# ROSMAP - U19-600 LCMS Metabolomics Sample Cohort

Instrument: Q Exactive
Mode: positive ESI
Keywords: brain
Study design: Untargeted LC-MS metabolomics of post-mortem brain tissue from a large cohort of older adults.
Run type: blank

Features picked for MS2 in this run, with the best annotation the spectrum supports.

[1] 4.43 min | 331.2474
81.070[0.35] <C6H9+>
85.102[0.34] <C6H13+>
95.086[0.63] <C7H11+>
113.096[0.42] <C7H13O+>
121.101[0.49] <C9H13+>
139.112[0.47] <C9H15O+ (loss of C9H20O4)>
165.127[0.28] <C11H17O+ (loss of C7H18O4)>
277.216[0.70] <C18H29O2+ (loss of 3 H2O)>
295.226[1.00] <C18H31O3+ (loss of 2 H2O)>
296.229[0.25]
Best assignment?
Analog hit: FA 18:1;O2 | [M+H]+ | delta +15.9949 | +O. That gives C18H34O5 ([M+H]+). Probably an extra oxygen (hydroxylated or oxidized form); the site is not known. The scaffold is a hypothesis.

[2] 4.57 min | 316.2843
57.071[0.48] <C4H9+>
69.071[0.72] <C5H9+>
71.086[0.42] <C5H11+>
81.070[1.00] <C6H9+>
83.086[0.88] <C6H11+>
95.086[0.96] <C7H11+>
97.102[0.75] <C7H13+>
109.101[0.64] <C8H13+>
245.226[0.70] <C18H29+ (loss of H9NO3)>
263.237[0.61] <C18H31O+ (loss of 2 H2O + NH3)>
Annotation?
Composition C18H38NO3+; not identified further.

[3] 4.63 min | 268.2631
55.055[0.22] <C4H7+>
57.071[0.19] <C4H9+>
60.045[0.26] <C2H6NO+>
69.071[0.50] <C5H9+ (loss of C12H25NO)>
83.086[0.48] <C6H11+ (loss of C11H23NO)>
95.086[0.17] <C7H11+ (loss of C10H23NO)>
97.102[0.31] <C7H13+ (loss of C10H21NO)>
226.253[0.45] <C15H32N+ (loss of C2H2O)>
251.201[0.14]
268.263[1.00] <precursor>
What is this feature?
Composition C17H34NO+; not identified further.

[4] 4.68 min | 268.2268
67.055[0.46] <C5H7+>
69.071[0.71] <C5H9+ (loss of C11H21NO2)>
71.086[1.00] <C5H11+ (loss of C11H19NO2)>
81.070[0.52] <C6H9+ (loss of C10H21NO2)>
83.086[0.58] <C6H11+ (loss of C10H19NO2)>
95.086[0.60] <C7H11+ (loss of C9H19NO2)>
97.102[0.49] <C7H13+ (loss of C9H17NO2)>
99.081[0.44] <C6H11O+ (loss of C10H19NO)>
226.253[0.53]
251.200[0.76] <C16H27O2+ (loss of NH3)>
Best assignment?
Composition C16H30NO2+; not identified further.

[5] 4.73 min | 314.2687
57.071[0.53] <C4H9+>
71.086[0.55] <C5H11+>
81.070[0.54] <C6H9+>
95.086[0.91] <C7H11+>
109.101[0.45] <C8H13+>
121.101[0.48] <C9H13+ (loss of C9H23NO3)>
141.127[0.65] <C9H17O+ (loss of C9H19NO2)>
158.117[1.00] <C8H16NO2+ (loss of C10H20O)>
159.101[0.35] <C8H15O3+ (loss of C10H21N)>
279.232[0.44] <C18H31O2+ (loss of H2O + NH3)>
What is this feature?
Composition C18H36NO3+; not identified further.

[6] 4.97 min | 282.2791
55.055[0.13] <C4H7+>
57.071[0.12] <C4H9+>
60.045[0.21] <C2H6NO+>
69.071[0.29] <C5H9+>
71.086[0.12] <C5H11+>
83.086[0.28] <C6H11+ (loss of C12H25NO)>
97.102[0.22] <C7H13+ (loss of C11H23NO)>
240.268[0.26]
241.272[0.09]
282.279[1.00] <precursor>
What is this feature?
Composition C18H36NO+; not identified further.
Possible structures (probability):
  0.26 N-[(E)-hexadec-2-enyl]acetamide, CCCCCCCCCCCCCC=CCNC(C)=O as [M+H]+
  0.08 N-[(2S,3R)-3-hydroxyhexadecan-2-yl]acetamide, CCCCCCCCCCCCCC(O)C(C)NC(C)=O as [M+H-H2O]+
  0.66 not listed

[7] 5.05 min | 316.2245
81.070[0.03] <C6H9+>
90.977[0.04]
95.086[0.05] <C7H11+>
107.086[0.04] <C8H11+>
149.060[0.12] <C9H9O2+ (loss of C9H22NNa)>
150.063[0.07]
225.043[0.03]
226.043[0.03]
227.039[0.05]
316.224[1.00] <precursor>
What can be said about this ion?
Composition C18H31NNaO2+; not identified further. This ion alone may not settle the call.

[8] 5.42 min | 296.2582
57.071[0.52] <C4H9+>
67.055[0.52] <C5H7+>
69.071[0.49] <C5H9+>
81.070[0.74] <C6H9+>
95.086[0.71] <C7H11+>
109.101[0.44] <C8H13+ (loss of C10H21NO2)>
121.101[0.40] <C9H13+ (loss of C9H21NO2)>
135.117[0.44] <C10H15+ (loss of C8H19NO2)>
153.127[0.61] <C10H17O+ (loss of C8H17NO)>
279.232[1.00] <C18H31O2+ (loss of NH3)>
What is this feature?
Composition C18H34NO2+; not identified further.

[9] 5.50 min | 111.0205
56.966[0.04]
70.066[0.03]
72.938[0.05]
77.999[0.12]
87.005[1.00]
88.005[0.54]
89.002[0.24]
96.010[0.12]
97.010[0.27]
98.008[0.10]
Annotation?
No annotation.

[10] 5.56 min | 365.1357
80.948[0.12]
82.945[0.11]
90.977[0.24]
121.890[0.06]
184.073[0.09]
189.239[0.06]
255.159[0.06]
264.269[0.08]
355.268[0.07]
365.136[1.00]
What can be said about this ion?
Not annotated.

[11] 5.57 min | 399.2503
55.055[0.45] <C4H7+>
57.071[0.88] <C4H9+ (*CCCC)>
59.050[0.11] <C3H7O+>
83.086[0.33] <C6H11+>
98.985[0.18] <H4O4P+>
101.096[0.37] <C6H13O+ (*CCOCCCC)>
125.000[0.10] <C2H6O4P+>
143.010[0.23] <C2H8O5P+>
199.073[1.00] <C6H16O5P+>
299.162[0.35] <C12H28O6P+ (*OP(=O)(OCCOCCCC)OCCOCCCC)>
What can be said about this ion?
[M+H]+ of C18H39O7P: Tri(butoxyethyl)phosphate, CCCCOCCOP(=O)(OCCOCCCC)OCCOCCCC.
Possible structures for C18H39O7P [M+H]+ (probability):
  0.97 Tri(butoxyethyl)phosphate, CCCCOCCOP(=O)(OCCOCCCC)OCCOCCCC
  0.03 not listed

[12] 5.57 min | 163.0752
59.061[0.04]
82.014[0.05]
83.061[0.07]
100.025[0.19]
105.034[1.00] <C7H5O+ (loss of C3H6O)>
106.037[0.09]
107.060[0.03]
113.964[0.07]
140.029[0.05]
163.075[0.16] <precursor>
What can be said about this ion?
Composition C10H11O2+; not identified further.
Possible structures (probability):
  0.41 Benzoylacetone, CC(=O)CC(=O)c1ccccc1 as [M+H]+
  0.06 Allyl benzoate, C=CCOC(=O)c1ccccc1 as [M+H]+
  0.03 3-hydroxypropyl benzoate, O=C(OCCCO)c1ccccc1 as [M+H-H2O]+
  0.50 not listed

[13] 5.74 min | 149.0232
65.039[0.03] <C5H5+ (loss of C3O3)>
93.034[0.02] <C6H5O+ (loss of C2O2)>
100.025[0.06]
105.004[0.03]
105.034[0.04] <C7H5O+ (loss of CO2)>
110.009[0.04]
121.029[0.22] <C7H5O2+ (loss of CO)>
126.972[0.02]
128.019[0.12]
149.023[1.00] <precursor>
Annotation?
Composition C8H5O3+; not identified further. Possibly formed in the source.

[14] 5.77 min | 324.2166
55.055[0.06] <C4H7+>
57.071[0.20] <C4H9+>
60.045[0.06]
69.071[0.09] <C5H9+>
71.086[0.07] <C5H11+>
80.948[0.11]
83.086[0.05] <C6H11+>
109.102[0.05] <C8H13+>
149.023[1.00] <C8H5O3+ (loss of C10H25NO)>
150.027[0.15]
What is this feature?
C18H30NO4+; most likely C18H26O4 as [M+NH4]+. No structure assigned.

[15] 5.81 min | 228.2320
57.071[0.05] <C4H9+ (loss of C10H21NO)>
71.086[0.02] <C5H11+ (loss of C9H19NO)>
74.061[0.03] <C3H8NO+ (loss of C11H22)>
88.076[0.13] <C4H10NO+ (loss of C10H20)>
90.977[0.02]
102.092[0.07] <C5H12NO+ (loss of C9H18)>
116.107[0.02] <C6H14NO+ (loss of C8H16)>
130.122[0.01] <C7H16NO+ (loss of C7H14)>
163.965[0.01]
228.232[1.00] <precursor>
Best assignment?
Tetradecanamide, CCCCCCCCCCCCCC(N)=O or a close isomer (C14H29NO, [M+H]+).
Possible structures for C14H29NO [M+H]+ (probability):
  0.91 Tetradecanamide, CCCCCCCCCCCCCC(N)=O
  0.09 not listed

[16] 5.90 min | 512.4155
89.060[1.00] <C4H9O2+>
90.064[0.04]
133.086[0.67] <C6H13O3+>
134.089[0.06]
177.112[0.14] <C8H17O4+>
327.201[0.30] <C14H31O8+ (loss of C12H27N)>
328.205[0.05]
Identity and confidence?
C26H58NO8+; most likely C26H54O8 as [M+NH4]+. No structure assigned.
Possible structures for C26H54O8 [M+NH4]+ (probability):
  0.30 Dodecylheptaglycol, CCCCCCCCCCCCOCCOCCOCCOCCOCCOCCOCCO
  0.05 CCCCCCCCCCC(C)OCCOCCOCCOCCOCCOCCOCCO (in silico)
  0.65 not listed

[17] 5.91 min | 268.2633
57.071[0.15] <C4H9+>
60.045[0.13] <C2H6NO+>
69.071[0.24] <C5H9+ (loss of C12H25NO)>
83.086[0.24] <C6H11+ (loss of C11H23NO)>
90.977[0.26]
97.102[0.16] <C7H13+ (loss of C10H21NO)>
111.117[0.15] <C8H15+ (loss of C9H19NO)>
226.252[0.23] <C15H32N+ (loss of C2H2O)>
228.232[1.00] <C14H30NO+ (loss of C3H4)>
268.263[0.45] <precursor>
What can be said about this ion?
Composition C17H34NO+; not identified further.

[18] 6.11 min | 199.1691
55.055[0.10] <C4H7+ (loss of C8H16O2)>
55.935[0.10]
69.071[1.00] <C5H9+ (loss of C7H14O2)>
111.117[0.70] <C8H15+ (loss of C4H8O2)>
112.120[0.10]
128.951[0.59]
131.974[0.24]
135.945[0.18]
146.961[0.15]
158.961[0.16]
Annotation?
C12H23O2+; most likely C12H22O2 as [M+H]+. No structure assigned.

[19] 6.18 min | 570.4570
87.044[0.04] <C4H7O2+>
89.060[1.00] <C4H9O2+>
133.086[0.66] <C6H13O3+>
177.112[0.09] <C8H17O4+>
283.175[0.03]
371.227[0.16] <C16H35O9+ (loss of C13H29N)>
Best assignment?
C29H64NO9+; most likely C29H60O9 as [M+NH4]+. No structure assigned.
Possible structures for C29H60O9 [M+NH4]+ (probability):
  0.26 CCCCCCCCCCCC(C)OCCOCCOCCOCCOCCOCCOCCOCCO
  0.14 CCCCCCCCCCCCCOCCOCCOCCOCCOCCOCCOCCOCCO
  0.04 CCCCCCCCCCC(CC)OCCOCCOCCOCCOCCOCCOCCOCCO (in silico)
  0.03 CCCCCCC(CCCCCC)OCCOCCOCCOCCOCCOCCOCCOCCO (in silico)
  0.53 not listed

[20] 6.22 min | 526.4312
87.045[0.03]
89.060[1.00]
90.064[0.05]
133.086[0.71]
134.089[0.05]
177.112[0.13]
239.148[0.03]
327.201[0.32] <C14H31O8+ (loss of C13H29N)>
328.204[0.06]
Best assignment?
C27H60NO8+; most likely C27H56O8 as [M+NH4]+. No structure assigned.
Possible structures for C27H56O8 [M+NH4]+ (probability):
  0.19 CCCCCCCCCCCCCOCCOCCOCCOCCOCCOCCOCCO
  0.10 CCCCCCCCCCCC(C)OCCOCCOCCOCCOCCOCCOCCO (in silico)
  0.71 not listed

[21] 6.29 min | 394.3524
89.060[0.99]
90.063[0.04]
107.071[0.07] <C4H11O3+>
133.086[0.55]
134.089[0.04]
151.096[0.08] <C6H15O4+>
177.112[0.06]
195.123[1.00] <C8H19O5+ (loss of C13H29N)>
196.126[0.11]
Best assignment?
C21H48NO5+; most likely C21H44O5 as [M+NH4]+. No structure assigned.
Possible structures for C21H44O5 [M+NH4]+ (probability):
  0.13 2-[2-[2-(2-tridecoxyethoxy)ethoxy]ethoxy]ethanol, CCCCCCCCCCCCCOCCOCCOCCOCCO
  0.06 2-[2-[2-(2-tridecan-7-yloxyethoxy)ethoxy]ethoxy]ethanol, CCCCCCC(CCCCCC)OCCOCCOCCOCCO
  0.04 CCCCCCCCCCCC(C)OCCOCCOCCOCCO (in silico)
  0.77 not listed

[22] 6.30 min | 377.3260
89.060[1.00]
90.977[0.44]
133.086[0.52]
151.096[0.20] <C6H15O4+>
184.889[0.13]
195.123[0.44] <C8H19O5+ (loss of C13H26)>
196.126[0.08]
259.263[0.08] <C16H35O2+ (loss of C5H10O3)>
259.780[0.08]
300.819[0.10]
What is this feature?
C21H45O5+; most likely C21H44O5 as [M+H]+. No structure assigned. Likely class: Organooxygen compounds.
Possible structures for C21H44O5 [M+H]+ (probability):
  0.46 2-[2-[2-(2-tridecoxyethoxy)ethoxy]ethoxy]ethanol, CCCCCCCCCCCCCOCCOCCOCCOCCO
  0.03 2-[2-[2-[2-(11-methyldodecoxy)ethoxy]ethoxy]ethoxy]ethanol, CC(C)CCCCCCCCCCOCCOCCOCCOCCO
  0.51 not listed

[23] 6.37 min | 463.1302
73.047[0.17]
91.058[0.30] <C4H11S+>
149.045[0.17]
167.055[0.23]
223.063[0.85]
225.043[0.62]
281.051[0.23] <C16H11NO2S+•>
285.009[0.15]
299.061[1.00] <C16H13NO3S+•>
300.062[0.25]
What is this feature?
Level 2: C23H25F3N2O5S | [M+H-2H2O]+ | CC1CN(c2ccc(OC(F)(F)F)cc2)CC(C)N1S(=O)(=O)c1cccc2c1CC(C(=O)O)C2

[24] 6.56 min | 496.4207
89.060[1.00]
90.064[0.04]
133.086[0.64]
134.089[0.06]
177.112[0.13]
195.122[0.03]
283.175[0.47] <C12H27O7+>
284.179[0.06]
Identity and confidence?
C26H58NO7+; most likely C26H54O7 as [M+NH4]+. No structure assigned.
Possible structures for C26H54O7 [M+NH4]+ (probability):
  0.30 3,6,9,12,15,18-Hexaoxadotriacontan-1-ol, CCCCCCCCCCCCCCOCCOCCOCCOCCOCCOCCO
  0.07 CCCCCCCCCCCCC(C)OCCOCCOCCOCCOCCOCCO (in silico)
  0.63 not listed

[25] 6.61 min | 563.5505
69.071[0.29] <C5H9+>
81.070[0.19] <C6H9+>
83.086[0.37] <C6H11+>
95.086[0.23] <C7H11+>
97.101[0.32] <C7H13+>
111.117[0.18] <C8H15+>
247.242[0.27] <C18H31+>
265.252[0.26] <C18H33O+>
282.279[1.00] <C18H36NO+>
283.282[0.25]
Which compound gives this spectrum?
Composition C36H71N2O2+; not identified further.

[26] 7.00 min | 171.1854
67.055[0.30] <C5H7+ (loss of C5H16N2)>
72.045[0.05]
72.081[0.09] <C4H10N+ (loss of C6H13N)>
86.097[0.06] <C5H12N+ (loss of C5H11N)>
89.071[0.08]
100.112[1.00] <C6H14N+ (loss of C4H9N)>
109.101[0.49]
128.143[0.14] <C8H18N+ (loss of C2H5N)>
155.106[0.06]
171.185[0.05] <precursor>
Annotation?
C10H23N2+; most likely C10H22N2 as [M+H]+. No structure assigned.

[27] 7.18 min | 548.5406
56.050[0.03]
81.070[0.04] <C6H9+>
82.066[0.07] <C5H8N+>
252.268[0.08] <C17H34N+>
264.268[1.00] <C18H34N+>
265.272[0.17]
282.278[0.13]
318.697[0.04]
451.860[0.03]
487.566[0.03]
Annotation?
Fragments are those of a ceramide. Mass fits Cer 18:1;O2/18:0, C36H71NO3, as [M+H-H2O]+.

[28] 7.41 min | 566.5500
82.066[0.04] <C5H8N+>
252.268[0.09] <C17H34N+>
264.268[1.00] <C18H34N+>
265.272[0.20]
282.279[0.10] <C18H36NO+>
What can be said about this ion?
ceramide; Cer 18:1;O2/18:0; C36H71NO3; [M+H]+.

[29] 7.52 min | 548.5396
82.066[0.04] <C5H8N+>
91.888[0.09]
149.123[0.03]
252.269[0.12] <C17H34N+>
264.268[1.00] <C18H34N+>
265.271[0.19]
282.279[0.09] <C18H36NO+>
Identity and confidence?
Cer 18:1;O2/18:0, C36H71NO3, [M+H-H2O]+; ceramide by its class-specific fragments.

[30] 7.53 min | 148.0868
66.035[0.07] <C4H4N+ (loss of C4H6N2)>
67.030[1.00] <C3H3N2+ (loss of C5H7N)>
107.061[0.13] <C6H7N2+ (loss of C2H3N)>
108.056[0.04]
108.068[0.15] <C6H8N2+•>
109.076[0.08] <C6H9N2+ (loss of C2HN)>
122.071[0.04] <C6H8N3+ (loss of C2H2)>
123.964[0.06]
125.071[0.03]
148.087[0.23] <precursor>
Best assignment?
Composition C8H10N3+; not identified further.
Possible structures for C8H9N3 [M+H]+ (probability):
  0.19 5,7-dimethylimidazo[1,2-a]pyrimidine, Cc1cc(C)n2ccnc2n1
  0.81 not listed
